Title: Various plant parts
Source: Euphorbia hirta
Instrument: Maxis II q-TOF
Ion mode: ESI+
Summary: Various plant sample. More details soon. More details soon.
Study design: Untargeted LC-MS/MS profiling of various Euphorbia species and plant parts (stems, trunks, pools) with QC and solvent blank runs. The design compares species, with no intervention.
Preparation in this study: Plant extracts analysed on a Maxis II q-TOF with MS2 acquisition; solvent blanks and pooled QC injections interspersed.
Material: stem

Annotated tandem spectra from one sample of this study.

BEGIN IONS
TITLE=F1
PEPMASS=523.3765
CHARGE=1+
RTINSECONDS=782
523.3754 100 C32H52NaO4+ (precursor)
521.3520 2
479.3842 2 C31H52NaO2+ (loss of CO2)
331.2556 1
330.2469 8
329.2448 32
327.2373 1
217.1214 1
END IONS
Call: C32H52NaO4+; most likely C32H52O4 as [M+Na]+. No structure assigned. Class: Fatty Acyls.

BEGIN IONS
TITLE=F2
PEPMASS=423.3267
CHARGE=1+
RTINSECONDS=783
423.3245 36 C29H43O2+ (precursor)
421.3017 4
366.3423 5
365.3363 24
341.2445 3
273.1840 9 C18H25O2+ (loss of C11H18)
245.1520 4 C16H21O2+ (loss of C13H22)
231.1378 17 C15H19O2+ (loss of C14H24)
219.1374 10 C14H19O2+
217.1226 4 C14H17O2+
207.1003 4
206.1259 5
205.1932 7 C15H25+
205.1221 29 C13H17O2+
203.1792 7 C15H23+
203.1429 3
191.1053 8 C12H15O2+
189.1273 4 C13H17O+
177.1595 3
177.0889 5
167.0687 12
166.0931 13
165.0901 100 C10H13O2+
163.1470 7 C12H19+
149.1321 17
149.0947 6 C10H13O+
147.1176 3
138.1377 4
137.1321 20 C10H17+
135.1177 9
133.1023 5
123.1167 12 C9H15+
121.1003 9 C9H13+
109.1005 16 C8H13+
95.0849 16 C7H11+
81.0701 31 C6H9+
END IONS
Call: Ion formula C29H43O2+; adduct and structure open. Class: Prenol lipids.
Chance of each structure: 30% Vatiquinone, CC(C)=CCCC(C)=CCCC(C)=CCCC(C)(O)CCC1=C(C)C(=O)C(C)=C(C)C1=O as [M+H-H2O]+; 10% CC(C)=CCCC(C)=CC=CC(C)=CCCC1(C)CCc2c(C)c(O)c(C)c(C)c2O1 as [M+H]+; 60% none of these

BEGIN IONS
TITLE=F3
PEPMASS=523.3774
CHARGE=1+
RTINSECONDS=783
523.3754 100 C32H52NaO4+ (precursor)
521.3499 1
479.3834 3 C31H52NaO2+ (loss of CO2)
331.2593 1 C20H36NaO2+ (loss of C12H16O2)
330.2477 7
329.2432 28 C20H34NaO2+ (loss of C12H18O2)
147.0408 1
END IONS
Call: C32H52NaO4+; most likely C32H52O4 as [M+Na]+. No structure assigned. Class: Fatty Acyls.

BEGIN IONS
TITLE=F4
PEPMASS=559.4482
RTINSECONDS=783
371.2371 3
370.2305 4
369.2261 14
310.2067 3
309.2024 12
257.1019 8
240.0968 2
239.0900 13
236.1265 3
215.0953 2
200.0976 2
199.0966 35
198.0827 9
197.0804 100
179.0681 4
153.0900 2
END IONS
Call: Not annotated.

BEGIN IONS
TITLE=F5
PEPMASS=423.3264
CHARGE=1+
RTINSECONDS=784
423.3233 27 C29H43O2+ (precursor)
365.3383 8
341.2448 3
285.1862 3
273.1854 8 C18H25O2+ (loss of C11H18)
259.2390 4
259.1667 3
245.2261 4
232.1368 3
231.1384 14 C15H19O2+ (loss of C14H24)
219.1352 6
217.1224 4
205.1929 5 C15H25+
205.1220 20 C13H17O2+
203.1774 8 C15H23+
191.1802 3
191.1052 5 C12H15O2+
179.1080 3
177.1624 3
177.0915 5 C11H13O2+
167.0700 5
166.0930 11
165.0907 100 C10H13O2+
163.1470 5 C12H19+
149.1318 16
147.1158 3
138.1360 3
137.1319 16 C10H17+
135.1154 4 C10H15+
123.1166 6 C9H15+
121.1012 6 C9H13+
109.1005 11 C8H13+
107.0862 6 C8H11+
95.0862 11 C7H11+
93.0695 3
81.0703 19 C6H9+
END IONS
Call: Ion formula C29H43O2+; adduct and structure open. Class: Prenol lipids.
Chance of each structure: 30% Vatiquinone, CC(C)=CCCC(C)=CCCC(C)=CCCC(C)(O)CCC1=C(C)C(=O)C(C)=C(C)C1=O as [M+H-H2O]+; 10% CC(C)=CCCC(C)=CC=CC(C)=CCCC1(C)CCc2c(C)c(O)c(C)c(C)c2O1 as [M+H]+; 60% none of these
